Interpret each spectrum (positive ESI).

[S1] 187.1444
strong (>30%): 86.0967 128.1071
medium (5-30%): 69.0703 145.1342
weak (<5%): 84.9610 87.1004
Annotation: [M+H]+ of C9H18N2O2: N-(5-acetamidopentyl)acetamide, CC(=O)NCCCCCNC(C)=O. (p = 0.97). RT 0.8 min.
Candidates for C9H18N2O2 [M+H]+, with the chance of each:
  0.97 N-(5-acetamidopentyl)acetamide, CC(=O)NCCCCCNC(C)=O
  0.03 none of these
Annotated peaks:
  69.0703 = C5H9+
  86.0967 = C5H12N+
  128.1071 = C7H14NO+ (*CCCCCNC(C)=O)
  145.1342 = C7H17N2O+ loss of C2H2O

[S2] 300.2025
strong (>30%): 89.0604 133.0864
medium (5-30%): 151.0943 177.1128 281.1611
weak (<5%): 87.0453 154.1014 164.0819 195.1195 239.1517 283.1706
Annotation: [M+NH4]+ of C12H26O7: Hexaethylene glycol, OCCOCCOCCOCCOCCOCCO. (p = 0.93). RT 2.1 min.
Candidates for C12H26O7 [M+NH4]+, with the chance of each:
  0.93 Hexaethylene glycol, OCCOCCOCCOCCOCCOCCO
  0.07 none of these
Annotated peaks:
  89.0604 = C4H9O2+ (*CCOCCO)

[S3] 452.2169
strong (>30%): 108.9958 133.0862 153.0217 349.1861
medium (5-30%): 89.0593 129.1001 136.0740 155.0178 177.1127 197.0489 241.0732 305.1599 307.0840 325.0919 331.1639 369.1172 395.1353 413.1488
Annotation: Likely formula C16H34O11S ([M+NH4]+, ion C16H38NO11S+). (p = 0.90). RT 2.4 min.
Candidates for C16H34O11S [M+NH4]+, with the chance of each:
  0.53 O=S(=O)(O)CCOCCOCCOCCOCCOCCOCCOCCO
  0.47 none of these
Annotated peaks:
  89.0593 = C4H9O2+
  108.9958 = C2H5O3S+
  153.0217 = C4H9O4S+
  155.0178 = C3H7O7+
  177.1127 = C8H17O4+
  197.0489 = C6H13O5S+
  241.0732 = C8H17O6S+
  305.1599 = C14H25O7+
  349.1861 = C16H29O8+

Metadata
Organism: Homo sapiens
Acquired on: maXis
Preparation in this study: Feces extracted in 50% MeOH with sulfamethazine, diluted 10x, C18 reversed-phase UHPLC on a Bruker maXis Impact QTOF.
Material: feces
Extract: 50% methanol
Treatment: with buffer
Clinical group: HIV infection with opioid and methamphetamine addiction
Method: C18 RP-UHPLC, Bruker maXis Impact
Project: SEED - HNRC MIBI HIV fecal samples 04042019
